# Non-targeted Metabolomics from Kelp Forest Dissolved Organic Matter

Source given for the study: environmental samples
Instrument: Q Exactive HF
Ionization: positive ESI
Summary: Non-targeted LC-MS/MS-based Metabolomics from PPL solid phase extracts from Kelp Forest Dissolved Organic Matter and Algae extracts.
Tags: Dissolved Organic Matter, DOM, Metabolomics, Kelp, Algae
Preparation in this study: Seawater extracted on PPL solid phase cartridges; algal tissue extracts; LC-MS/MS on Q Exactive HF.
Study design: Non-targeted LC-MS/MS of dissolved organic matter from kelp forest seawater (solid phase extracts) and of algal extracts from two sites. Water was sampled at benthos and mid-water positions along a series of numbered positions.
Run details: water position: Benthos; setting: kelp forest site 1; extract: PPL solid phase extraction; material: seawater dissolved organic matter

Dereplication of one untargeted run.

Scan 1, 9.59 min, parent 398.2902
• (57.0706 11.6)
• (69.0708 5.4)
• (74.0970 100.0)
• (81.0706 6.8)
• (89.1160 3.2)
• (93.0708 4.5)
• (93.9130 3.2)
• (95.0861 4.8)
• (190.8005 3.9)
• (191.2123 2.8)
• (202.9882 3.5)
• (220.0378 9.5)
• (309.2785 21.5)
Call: Ion formula C22H40NO5+; adduct and structure open.
Assigned peaks: 57.0706 C4H9+; 69.0708 C5H9+; 74.0970 C4H12N+; 81.0706 C6H9+; 93.0708 C7H9+; 95.0861 C7H11+

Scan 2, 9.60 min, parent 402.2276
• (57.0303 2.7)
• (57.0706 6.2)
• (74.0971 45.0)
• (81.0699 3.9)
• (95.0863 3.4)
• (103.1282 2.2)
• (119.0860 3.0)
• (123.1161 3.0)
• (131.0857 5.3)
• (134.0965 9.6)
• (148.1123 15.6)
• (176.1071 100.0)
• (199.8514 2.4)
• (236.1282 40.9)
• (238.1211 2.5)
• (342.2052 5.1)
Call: Tentative composition C23H32NO5+.
Assigned peaks: 57.0706 C4H9+; 74.0971 C4H12N+; 131.0857 C10H11+; 134.0965 C9H12N+; 148.1123 C10H14N+; 176.1071 C11H14NO+; 236.1282 C13H18NO3+

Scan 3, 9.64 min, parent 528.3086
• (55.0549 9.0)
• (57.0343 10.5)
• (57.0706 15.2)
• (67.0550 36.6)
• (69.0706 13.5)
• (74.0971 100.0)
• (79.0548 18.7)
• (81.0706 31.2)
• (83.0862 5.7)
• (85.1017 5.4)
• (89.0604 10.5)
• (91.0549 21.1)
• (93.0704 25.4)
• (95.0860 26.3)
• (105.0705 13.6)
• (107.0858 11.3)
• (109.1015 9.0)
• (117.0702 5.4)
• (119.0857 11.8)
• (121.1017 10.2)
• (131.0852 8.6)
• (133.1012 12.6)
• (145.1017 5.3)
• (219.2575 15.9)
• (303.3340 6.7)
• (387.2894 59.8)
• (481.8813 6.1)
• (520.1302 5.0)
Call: Fragments are those of a lysophosphatidylethanolamine. Mass fits LPE 22:5, C27H46NO7P, as [M+H]+.
Assigned peaks: 55.0549 C4H7+; 57.0343 C3H5O+; 57.0706 C4H9+; 67.0550 C5H7+; 69.0706 C5H9+; 74.0971 C4H12N+; 79.0548 C6H7+; 81.0706 C6H9+; 83.0862 C6H11+; 85.1017 C6H13+; 91.0549 C7H7+; 93.0704 C7H9+; 95.0860 C7H11+; 105.0705 C8H9+; 107.0858 C8H11+; 109.1015 C8H13+; 117.0702 C9H9+; 119.0857 C9H11+; 121.1017 C9H13+; 131.0852 C10H11+; 133.1012 C10H13+; 145.1017 C11H13+; 387.2894 C25H39O3+

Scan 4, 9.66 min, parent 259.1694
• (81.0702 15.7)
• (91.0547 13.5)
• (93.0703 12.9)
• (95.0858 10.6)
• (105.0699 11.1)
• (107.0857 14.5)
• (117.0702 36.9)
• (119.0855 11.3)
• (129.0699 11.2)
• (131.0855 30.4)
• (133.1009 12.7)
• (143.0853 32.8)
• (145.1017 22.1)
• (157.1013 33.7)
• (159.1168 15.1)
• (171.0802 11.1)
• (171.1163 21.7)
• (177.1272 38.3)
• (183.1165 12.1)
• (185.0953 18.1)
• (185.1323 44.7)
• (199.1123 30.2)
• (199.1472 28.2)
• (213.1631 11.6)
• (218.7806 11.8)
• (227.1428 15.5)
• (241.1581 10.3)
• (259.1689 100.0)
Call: Ion formula C17H23O2+; adduct and structure open.
Assigned peaks: 81.0702 C6H9+; 91.0547 C7H7+; 93.0703 C7H9+; 95.0858 C7H11+; 105.0699 C8H9+; 107.0857 C8H11+; 117.0702 C9H9+; 119.0855 C9H11+; 129.0699 C10H9+; 131.0855 C10H11+; 133.1009 C10H13+; 143.0853 C11H11+; 145.1017 C11H13+; 157.1013 C12H13+; 159.1168 C12H15+; 171.0802 C12H11O+ (C5H12O lost); 171.1163 C13H15+ (C4H8O2 lost); 177.1272 C12H17O+ (C5H6O lost); 183.1165 C14H15+ (C3H8O2 lost); 185.1323 C14H17+ (C3H6O2 lost); 199.1123 C14H15O+ (C3H8O lost); 227.1428 C16H19O+ (CH4O lost); 259.1689 precursor

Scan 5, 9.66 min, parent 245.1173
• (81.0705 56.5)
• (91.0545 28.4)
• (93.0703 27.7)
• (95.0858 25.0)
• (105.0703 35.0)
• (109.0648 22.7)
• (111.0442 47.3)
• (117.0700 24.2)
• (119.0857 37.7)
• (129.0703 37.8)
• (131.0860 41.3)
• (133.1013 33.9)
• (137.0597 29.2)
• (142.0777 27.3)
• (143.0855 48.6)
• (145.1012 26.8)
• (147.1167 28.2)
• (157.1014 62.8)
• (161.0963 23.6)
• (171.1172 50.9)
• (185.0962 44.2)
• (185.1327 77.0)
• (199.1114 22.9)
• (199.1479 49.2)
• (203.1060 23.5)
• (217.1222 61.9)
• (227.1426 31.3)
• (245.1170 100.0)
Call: Level 3: related to the [M+H-H2O]+ ion of parthenolide, C=C1C(=O)OC2C1CCC(C)=CCCC1(C)OC21, with +O -H2 (+13.9793 Da). That gives C15H17O3+. The formula is firmer than the structure.
Assigned peaks: 81.0705 C6H9+; 91.0545 C7H7+; 93.0703 C7H9+; 95.0858 C7H11+; 105.0703 C8H9+; 109.0648 C7H9O+; 117.0700 C9H9+; 119.0857 C9H11+; 129.0703 C10H9+; 131.0860 C10H11+; 133.1013 C10H13+; 137.0597 C8H9O2+; 142.0777 C11H10+•; 143.0855 C11H11+; 145.1012 C11H13+; 157.1014 C12H13+ (C3H4O3 lost); 161.0963 C11H13O+ (C4H4O2 lost); 171.1172 C13H15+ (C2H2O3 lost); 185.0962 C13H13O+ (C2H4O2 lost); 199.1114 C14H15O+ (CH2O2 lost); 217.1222 C14H17O2+ (CO lost); 245.1170 precursor

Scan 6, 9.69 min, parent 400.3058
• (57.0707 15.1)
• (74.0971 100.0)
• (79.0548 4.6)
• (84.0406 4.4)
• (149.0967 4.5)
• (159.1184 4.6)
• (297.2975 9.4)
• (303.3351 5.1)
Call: Ion formula C22H42NO5+; adduct and structure open.
Assigned peaks: 57.0707 C4H9+; 74.0971 C4H12N+; 79.0548 C6H7+; 149.0967 C10H13O+

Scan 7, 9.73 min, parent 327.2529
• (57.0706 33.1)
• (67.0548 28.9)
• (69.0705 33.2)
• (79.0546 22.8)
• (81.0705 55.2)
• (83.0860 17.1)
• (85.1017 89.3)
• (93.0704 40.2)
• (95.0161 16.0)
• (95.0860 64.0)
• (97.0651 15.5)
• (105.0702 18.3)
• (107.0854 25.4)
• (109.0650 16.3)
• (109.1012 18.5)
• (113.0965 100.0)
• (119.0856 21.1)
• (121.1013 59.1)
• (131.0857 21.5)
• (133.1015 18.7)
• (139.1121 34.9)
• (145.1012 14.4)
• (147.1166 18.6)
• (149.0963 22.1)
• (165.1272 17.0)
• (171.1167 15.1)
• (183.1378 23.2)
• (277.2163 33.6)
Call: C19H35O4+; most likely C19H34O4 as [M+H]+. No structure assigned.
Assigned peaks: 57.0706 C4H9+; 67.0548 C5H7+; 69.0705 C5H9+; 79.0546 C6H7+; 81.0705 C6H9+; 83.0860 C6H11+; 85.1017 C6H13+; 93.0704 C7H9+; 95.0860 C7H11+; 97.0651 C6H9O+; 105.0702 C8H9+; 107.0854 C8H11+; 109.0650 C7H9O+; 109.1012 C8H13+; 113.0965 C7H13O+; 119.0856 C9H11+; 121.1013 C9H13+; 131.0857 C10H11+; 133.1015 C10H13+; 139.1121 C9H15O+; 145.1012 C11H13+; 147.1166 C11H15+; 149.0963 C10H13O+; 165.1272 C11H17O+; 171.1167 C13H15+; 183.1378 C11H19O2+; 277.2163 C18H29O2+ (CH6O2 lost)

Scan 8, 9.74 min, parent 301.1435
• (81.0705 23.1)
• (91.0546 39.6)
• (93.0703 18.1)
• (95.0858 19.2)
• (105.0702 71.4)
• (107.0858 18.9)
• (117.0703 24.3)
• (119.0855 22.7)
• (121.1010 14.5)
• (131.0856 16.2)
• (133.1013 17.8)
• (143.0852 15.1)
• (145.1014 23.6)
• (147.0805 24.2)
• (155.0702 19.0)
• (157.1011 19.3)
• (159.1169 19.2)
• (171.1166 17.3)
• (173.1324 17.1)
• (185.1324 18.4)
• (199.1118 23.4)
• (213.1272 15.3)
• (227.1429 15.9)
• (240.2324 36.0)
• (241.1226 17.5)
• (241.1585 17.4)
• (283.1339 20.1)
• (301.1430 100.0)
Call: Ion formula C18H21O4+; adduct and structure open.
Assigned peaks: 81.0705 C6H9+; 91.0546 C7H7+; 93.0703 C7H9+; 95.0858 C7H11+; 105.0702 C8H9+; 107.0858 C8H11+; 117.0703 C9H9+; 119.0855 C9H11+; 121.1010 C9H13+; 131.0856 C10H11+; 133.1013 C10H13+; 143.0852 C11H11+; 145.1014 C11H13+; 147.0805 C10H11O+; 155.0702 C8H11O3+; 157.1011 C12H13+; 159.1169 C12H15+; 171.1166 C13H15+; 173.1324 C13H17+; 185.1324 C14H17+; 199.1118 C14H15O+; 213.1272 C15H17O+ (C3H4O3 lost); 227.1429 C16H19O+ (C2H2O3 lost); 241.1226 C16H17O2+ (C2H4O2 lost); 283.1339 C18H19O3+ (H2O lost); 301.1430 precursor

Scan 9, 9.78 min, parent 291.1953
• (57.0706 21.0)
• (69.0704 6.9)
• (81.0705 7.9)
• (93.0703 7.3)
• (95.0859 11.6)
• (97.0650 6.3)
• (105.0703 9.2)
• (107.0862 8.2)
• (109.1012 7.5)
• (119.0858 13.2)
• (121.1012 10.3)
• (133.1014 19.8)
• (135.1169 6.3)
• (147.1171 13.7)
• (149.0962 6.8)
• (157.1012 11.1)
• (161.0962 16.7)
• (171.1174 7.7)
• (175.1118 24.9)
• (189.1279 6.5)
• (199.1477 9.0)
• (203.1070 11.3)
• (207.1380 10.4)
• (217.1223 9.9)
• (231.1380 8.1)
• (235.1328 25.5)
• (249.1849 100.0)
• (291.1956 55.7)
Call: Ion formula C18H27O3+; adduct and structure open.
Assigned peaks: 57.0706 C4H9+; 69.0704 C5H9+; 81.0705 C6H9+; 93.0703 C7H9+; 95.0859 C7H11+; 97.0650 C6H9O+; 105.0703 C8H9+; 107.0862 C8H11+; 109.1012 C8H13+; 119.0858 C9H11+; 121.1012 C9H13+; 133.1014 C10H13+; 135.1169 C10H15+; 147.1171 C11H15+; 149.0962 C10H13O+; 157.1012 C12H13+; 161.0962 C11H13O+; 171.1174 C13H15+; 175.1118 C12H15O+; 189.1279 C13H17O+; 199.1477 C15H19+ (C3H8O3 lost); 203.1070 C13H15O2+ (C5H12O lost); 207.1380 C13H19O2+ (C5H8O lost); 217.1223 C14H17O2+ (C4H10O lost); 231.1380 C15H19O2+ (C3H8O lost); 235.1328 C14H19O3+ (C4H8 lost); 249.1849 C16H25O2+ (C2H2O lost); 291.1956 precursor

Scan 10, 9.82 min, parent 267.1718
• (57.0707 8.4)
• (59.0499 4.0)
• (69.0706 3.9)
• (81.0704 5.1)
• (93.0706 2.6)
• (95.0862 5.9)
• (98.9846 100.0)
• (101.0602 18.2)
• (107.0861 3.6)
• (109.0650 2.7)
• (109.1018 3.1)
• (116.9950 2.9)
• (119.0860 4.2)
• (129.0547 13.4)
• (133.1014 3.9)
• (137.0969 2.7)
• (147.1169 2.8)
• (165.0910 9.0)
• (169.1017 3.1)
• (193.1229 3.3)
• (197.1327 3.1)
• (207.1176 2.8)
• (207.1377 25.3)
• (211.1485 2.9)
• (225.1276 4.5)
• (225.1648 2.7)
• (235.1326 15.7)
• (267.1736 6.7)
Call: C12H28O4P+; most likely C12H27O4P as [M+H]+. No structure assigned.
Possible structures for C12H27O4P [M+H]+ (probability): Tributyl phosphate, CCCCOP(=O)(OCCCC)OCCCC, p=30%; Triisobutyl phosphate, CC(C)COP(=O)(OCC(C)C)OCC(C)C, p=4%; tritert-butyl phosphate, CC(C)(C)OP(=O)(OC(C)(C)C)OC(C)(C)C, p=3%; not listed, p=63%
Assigned peaks: 57.0707 C4H9+; 81.0704 C6H9+; 95.0862 C7H11+; 98.9846 H4O4P+; 119.0860 C9H11+; 267.1736 precursor

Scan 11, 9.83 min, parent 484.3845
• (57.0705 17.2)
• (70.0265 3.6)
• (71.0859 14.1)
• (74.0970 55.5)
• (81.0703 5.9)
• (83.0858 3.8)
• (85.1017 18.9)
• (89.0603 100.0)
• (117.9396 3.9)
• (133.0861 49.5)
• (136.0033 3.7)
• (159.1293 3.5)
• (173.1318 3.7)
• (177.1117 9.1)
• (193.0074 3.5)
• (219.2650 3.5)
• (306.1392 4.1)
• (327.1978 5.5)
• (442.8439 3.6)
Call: Ion formula C24H54NO8+; adduct and structure open.
Assigned peaks: 57.0705 C4H9+; 71.0859 C5H11+; 81.0703 C6H9+; 85.1017 C6H13+; 89.0603 C4H9O2+; 133.0861 C6H13O3+; 177.1117 C8H17O4+

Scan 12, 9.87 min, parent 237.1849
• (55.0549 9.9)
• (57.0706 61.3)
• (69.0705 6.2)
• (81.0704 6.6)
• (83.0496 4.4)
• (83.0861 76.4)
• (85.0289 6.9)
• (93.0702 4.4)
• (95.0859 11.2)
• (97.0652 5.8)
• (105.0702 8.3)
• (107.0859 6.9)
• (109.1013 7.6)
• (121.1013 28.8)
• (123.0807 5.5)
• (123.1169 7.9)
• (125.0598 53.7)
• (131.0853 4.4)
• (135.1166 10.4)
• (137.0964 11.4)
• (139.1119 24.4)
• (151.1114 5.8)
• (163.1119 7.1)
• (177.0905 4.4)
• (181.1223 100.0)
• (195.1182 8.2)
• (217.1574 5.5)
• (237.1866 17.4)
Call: C15H25O2+; most likely C15H24O2 as [M+H]+. No structure assigned. Likely class: Prenol lipids.
Assigned peaks: 55.0549 C4H7+; 57.0706 C4H9+; 69.0705 C5H9+; 81.0704 C6H9+; 83.0496 C5H7O+; 83.0861 C6H11+; 85.0289 C4H5O2+; 93.0702 C7H9+; 95.0859 C7H11+; 97.0652 C6H9O+; 105.0702 C8H9+; 107.0859 C8H11+; 109.1013 C8H13+; 121.1013 C9H13+; 123.0807 C8H11O+; 123.1169 C9H15+; 125.0598 C7H9O2+; 135.1166 C10H15+; 137.0964 C9H13O+; 139.1119 C9H15O+ (C6H10O lost); 151.1114 C10H15O+ (C5H10O lost); 163.1119 C11H15O+ (C4H10O lost); 181.1223 C11H17O2+ (C4H8 lost); 237.1866 precursor

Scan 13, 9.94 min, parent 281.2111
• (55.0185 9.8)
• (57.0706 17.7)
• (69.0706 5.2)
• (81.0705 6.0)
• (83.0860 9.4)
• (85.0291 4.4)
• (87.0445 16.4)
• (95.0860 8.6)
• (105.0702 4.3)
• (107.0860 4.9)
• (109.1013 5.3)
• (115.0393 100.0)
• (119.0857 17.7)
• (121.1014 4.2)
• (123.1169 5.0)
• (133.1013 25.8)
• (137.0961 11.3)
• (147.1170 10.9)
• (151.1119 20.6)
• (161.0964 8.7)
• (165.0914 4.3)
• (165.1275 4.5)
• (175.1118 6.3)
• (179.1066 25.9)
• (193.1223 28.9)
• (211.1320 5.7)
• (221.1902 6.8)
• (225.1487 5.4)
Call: Ion formula C17H29O3+; adduct and structure open.
Assigned peaks: 55.0185 C3H3O+; 57.0706 C4H9+; 69.0706 C5H9+; 81.0705 C6H9+; 83.0860 C6H11+; 85.0291 C4H5O2+; 87.0445 C4H7O2+; 95.0860 C7H11+; 105.0702 C8H9+; 107.0860 C8H11+; 109.1013 C8H13+; 115.0393 C5H7O3+; 119.0857 C9H11+; 121.1014 C9H13+; 123.1169 C9H15+; 133.1013 C10H13+; 137.0961 C9H13O+; 147.1170 C11H15+; 151.1119 C10H15O+; 165.0914 C10H13O2+; 165.1275 C11H17O+; 179.1066 C11H15O2+; 193.1223 C12H17O2+ (C5H12O lost); 221.1902 C15H25O+ (C2H4O2 lost); 225.1487 C13H21O3+ (C4H8 lost)

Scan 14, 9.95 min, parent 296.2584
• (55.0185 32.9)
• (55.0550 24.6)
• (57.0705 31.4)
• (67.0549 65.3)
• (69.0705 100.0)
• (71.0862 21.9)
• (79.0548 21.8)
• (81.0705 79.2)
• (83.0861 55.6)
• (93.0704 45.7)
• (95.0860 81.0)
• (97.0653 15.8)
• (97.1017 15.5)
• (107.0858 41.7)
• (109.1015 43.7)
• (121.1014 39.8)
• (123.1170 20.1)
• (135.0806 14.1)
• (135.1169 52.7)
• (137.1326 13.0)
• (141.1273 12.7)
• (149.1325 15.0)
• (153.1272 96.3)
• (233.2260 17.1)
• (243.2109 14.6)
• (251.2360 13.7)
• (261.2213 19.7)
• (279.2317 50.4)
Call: Ion formula C18H34NO2+; adduct and structure open.
Assigned peaks: 55.0185 C3H3O+; 55.0550 C4H7+; 57.0705 C4H9+; 67.0549 C5H7+; 69.0705 C5H9+; 71.0862 C5H11+; 79.0548 C6H7+; 81.0705 C6H9+; 83.0861 C6H11+; 93.0704 C7H9+; 95.0860 C7H11+; 97.0653 C6H9O+; 97.1017 C7H13+; 107.0858 C8H11+; 109.1015 C8H13+; 121.1014 C9H13+; 123.1170 C9H15+; 135.0806 C9H11O+; 135.1169 C10H15+; 137.1326 C10H17+; 141.1273 C9H17O+; 149.1325 C11H17+; 153.1272 C10H17O+; 233.2260 C17H29+ (CH5NO2 lost); 243.2109 C18H27+ (2 H2O + NH3 lost); 261.2213 C18H29O+ (H2O + NH3 lost); 279.2317 C18H31O2+ (NH3 lost)

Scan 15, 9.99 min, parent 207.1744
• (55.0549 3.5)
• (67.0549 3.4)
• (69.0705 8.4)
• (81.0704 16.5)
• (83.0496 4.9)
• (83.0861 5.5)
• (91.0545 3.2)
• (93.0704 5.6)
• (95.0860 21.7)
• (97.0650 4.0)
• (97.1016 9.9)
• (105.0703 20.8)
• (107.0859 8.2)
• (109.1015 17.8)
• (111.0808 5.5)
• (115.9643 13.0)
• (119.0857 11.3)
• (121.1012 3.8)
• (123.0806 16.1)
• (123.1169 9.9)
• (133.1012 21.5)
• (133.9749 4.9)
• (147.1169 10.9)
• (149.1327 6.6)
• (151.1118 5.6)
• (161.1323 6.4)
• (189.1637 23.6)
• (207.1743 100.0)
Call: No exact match. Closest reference: b-Caryophyllene oxide, C=C1CCC2OC2(C)CCC2C1CC2(C)C ([M+H]+ 221.1900), shifted by -14.0157 (-CH2). Ion C14H23O+, neutral C14H22O. Suggests one CH2 fewer (demethylated form or lower homolog). The link is tentative.
Assigned peaks: 55.0549 C4H7+; 67.0549 C5H7+; 69.0705 C5H9+; 81.0704 C6H9+; 83.0496 C5H7O+; 83.0861 C6H11+; 91.0545 C7H7+; 93.0704 C7H9+; 95.0860 C7H11+; 97.0650 C6H9O+; 97.1016 C7H13+; 105.0703 C8H9+; 107.0859 C8H11+; 109.1015 C8H13+ (C6H10O lost); 111.0808 C7H11O+ (C7H12 lost); 119.0857 C9H11+ (C5H12O lost); 121.1012 C9H13+ (C5H10O lost); 123.0806 C8H11O+ (C6H12 lost); 123.1169 C9H15+ (C5H8O lost); 133.1012 C10H13+ (C4H10O lost); 147.1169 C11H15+ (C3H8O lost); 149.1327 C11H17+ (C3H6O lost); 151.1118 C10H15O+ (C4H8 lost); 161.1323 C12H17+ (C2H6O lost); 189.1637 C14H21+ (H2O lost); 207.1743 precursor

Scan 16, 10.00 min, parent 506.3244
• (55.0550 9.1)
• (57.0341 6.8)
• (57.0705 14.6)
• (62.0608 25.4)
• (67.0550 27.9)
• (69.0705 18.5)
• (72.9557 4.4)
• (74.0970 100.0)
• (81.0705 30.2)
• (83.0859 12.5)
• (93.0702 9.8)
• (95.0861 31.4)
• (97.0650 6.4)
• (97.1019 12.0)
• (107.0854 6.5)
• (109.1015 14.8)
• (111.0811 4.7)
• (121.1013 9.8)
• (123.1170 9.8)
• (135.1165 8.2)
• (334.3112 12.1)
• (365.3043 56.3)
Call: Level 3: LPE 20:2 | C25H48NO7P | [M+H]+.
Assigned peaks: 55.0550 C4H7+; 57.0341 C3H5O+; 57.0705 C4H9+; 62.0608 C2H8NO+; 67.0550 C5H7+; 69.0705 C5H9+; 74.0970 C4H12N+; 81.0705 C6H9+; 83.0859 C6H11+; 93.0702 C7H9+; 95.0861 C7H11+; 97.0650 C6H9O+; 97.1019 C7H13+; 107.0854 C8H11+; 109.1015 C8H13+; 111.0811 C7H11O+; 121.1013 C9H13+; 123.1170 C9H15+; 135.1165 C10H15+; 334.3112 C22H40NO+

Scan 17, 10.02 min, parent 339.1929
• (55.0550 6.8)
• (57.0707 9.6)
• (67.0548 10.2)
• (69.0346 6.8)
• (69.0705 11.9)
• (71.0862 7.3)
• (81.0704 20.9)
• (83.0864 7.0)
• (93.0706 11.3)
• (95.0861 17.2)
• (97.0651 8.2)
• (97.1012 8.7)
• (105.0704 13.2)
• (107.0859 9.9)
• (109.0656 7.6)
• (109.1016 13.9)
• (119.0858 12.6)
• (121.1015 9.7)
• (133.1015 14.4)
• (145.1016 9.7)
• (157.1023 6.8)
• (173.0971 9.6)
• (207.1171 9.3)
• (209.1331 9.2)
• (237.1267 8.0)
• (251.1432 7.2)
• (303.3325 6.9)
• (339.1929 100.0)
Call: C20H28NaO3+; most likely C20H28O3 as [M+Na]+. No structure assigned.
Assigned peaks: 55.0550 C4H7+; 57.0707 C4H9+; 67.0548 C5H7+; 69.0346 C4H5O+; 69.0705 C5H9+; 71.0862 C5H11+; 81.0704 C6H9+; 83.0864 C6H11+; 93.0706 C7H9+; 95.0861 C7H11+; 97.0651 C6H9O+; 97.1012 C7H13+; 105.0704 C8H9+; 107.0859 C8H11+; 109.0656 C7H9O+; 109.1016 C8H13+; 119.0858 C9H11+; 121.1015 C9H13+; 133.1015 C10H13+; 145.1016 C11H13+; 157.1023 C12H13+; 173.0971 C12H13O+; 209.1331 C16H17+; 251.1432 C18H19O+ (C2H9NaO2 lost); 339.1929 precursor

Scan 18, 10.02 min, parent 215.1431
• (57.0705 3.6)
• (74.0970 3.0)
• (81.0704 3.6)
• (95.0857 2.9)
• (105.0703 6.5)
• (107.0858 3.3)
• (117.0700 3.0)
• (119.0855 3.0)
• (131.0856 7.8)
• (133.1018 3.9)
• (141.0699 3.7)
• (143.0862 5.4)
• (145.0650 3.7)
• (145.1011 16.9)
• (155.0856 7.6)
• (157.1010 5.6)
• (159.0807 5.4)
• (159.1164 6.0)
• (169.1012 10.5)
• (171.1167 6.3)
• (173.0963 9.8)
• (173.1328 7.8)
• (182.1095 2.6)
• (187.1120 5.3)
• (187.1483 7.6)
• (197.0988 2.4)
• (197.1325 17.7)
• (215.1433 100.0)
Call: Ion formula C15H19O+; adduct and structure open.
Assigned peaks: 57.0705 C4H9+; 81.0704 C6H9+; 95.0857 C7H11+; 105.0703 C8H9+; 107.0858 C8H11+; 117.0700 C9H9+ (C6H10O lost); 119.0855 C9H11+ (C6H8O lost); 131.0856 C10H11+ (C5H8O lost); 133.1018 C10H13+ (C5H6O lost); 141.0699 C11H9+ (C4H10O lost); 143.0862 C11H11+ (C4H8O lost); 145.0650 C10H9O+ (C5H10 lost); 145.1011 C11H13+ (C4H6O lost); 155.0856 C12H11+ (C3H8O lost); 157.1010 C12H13+ (C3H6O lost); 159.0807 C11H11O+ (C4H8 lost); 159.1164 C12H15+ (C3H4O lost); 169.1012 C13H13+ (C2H6O lost); 171.1167 C13H15+ (C2H4O lost); 173.0963 C12H13O+ (C3H6 lost); 173.1328 C13H17+ (C2H2O lost); 182.1095 C14H14+•; 187.1120 C13H15O+ (C2H4 lost); 187.1483 C14H19+ (CO lost); 197.1325 C15H17+ (H2O lost); 215.1433 precursor

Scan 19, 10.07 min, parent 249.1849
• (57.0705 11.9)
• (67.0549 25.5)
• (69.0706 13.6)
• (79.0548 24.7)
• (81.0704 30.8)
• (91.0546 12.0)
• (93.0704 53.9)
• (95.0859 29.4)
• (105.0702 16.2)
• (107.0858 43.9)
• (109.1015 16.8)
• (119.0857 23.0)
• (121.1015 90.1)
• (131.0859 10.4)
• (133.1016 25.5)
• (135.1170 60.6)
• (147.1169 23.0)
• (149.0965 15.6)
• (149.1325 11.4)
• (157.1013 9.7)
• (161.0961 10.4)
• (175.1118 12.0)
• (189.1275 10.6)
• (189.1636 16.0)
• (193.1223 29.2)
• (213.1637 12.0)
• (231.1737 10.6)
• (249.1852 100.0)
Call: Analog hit: FA 18:3;O | [M+H-H2O]+ | delta -28.0313 | -C2H4. Ion formula C16H25O2+. The scaffold is a hypothesis.
Assigned peaks: 67.0549 C5H7+; 69.0706 C5H9+; 79.0548 C6H7+; 81.0704 C6H9+; 91.0546 C7H7+; 93.0704 C7H9+; 95.0859 C7H11+; 105.0702 C8H9+; 107.0858 C8H11+; 109.1015 C8H13+; 119.0857 C9H11+; 121.1015 C9H13+; 131.0859 C10H11+; 133.1016 C10H13+; 135.1170 C10H15+; 147.1169 C11H15+; 149.0965 C10H13O+; 149.1325 C11H17+; 175.1118 C12H15O+ (C4H10O lost); 189.1636 C14H21+ (C2H4O2 lost); 193.1223 C12H17O2+ (C4H8 lost); 213.1637 C16H21+ (2 H2O lost); 249.1852 precursor

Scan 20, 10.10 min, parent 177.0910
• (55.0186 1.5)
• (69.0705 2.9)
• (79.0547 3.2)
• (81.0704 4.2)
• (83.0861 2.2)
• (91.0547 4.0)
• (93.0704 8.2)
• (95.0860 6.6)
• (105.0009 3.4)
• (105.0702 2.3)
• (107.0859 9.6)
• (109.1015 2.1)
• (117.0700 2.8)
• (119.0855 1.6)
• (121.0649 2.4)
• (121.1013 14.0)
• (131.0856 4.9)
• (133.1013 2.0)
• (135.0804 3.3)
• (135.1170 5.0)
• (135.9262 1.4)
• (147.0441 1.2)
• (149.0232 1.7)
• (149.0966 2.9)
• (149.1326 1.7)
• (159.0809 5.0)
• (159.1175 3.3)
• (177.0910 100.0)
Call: Ion formula C11H13O2+; adduct and structure open.
Assigned peaks: 55.0186 C3H3O+; 69.0705 C5H9+; 79.0547 C6H7+ (C5H6O2 lost); 81.0704 C6H9+ (C5H4O2 lost); 91.0547 C7H7+ (C4H6O2 lost); 93.0704 C7H9+ (C4H4O2 lost); 95.0860 C7H11+ (C4H2O2 lost); 105.0702 C8H9+ (C3H4O2 lost); 107.0859 C8H11+ (C3H2O2 lost); 117.0700 C9H9+ (C2H4O2 lost); 119.0855 C9H11+ (C2H2O2 lost); 121.0649 C8H9O+ (C3H4O lost); 121.1013 C9H13+ (C2O2 lost); 131.0856 C10H11+ (CH2O2 lost); 133.1013 C10H13+ (CO2 lost); 135.0804 C9H11O+ (C2H2O lost); 147.0441 C9H7O2+ (C2H6 lost); 149.0966 C10H13O+ (CO lost); 159.0809 C11H11O+ (H2O lost); 177.0910 precursor
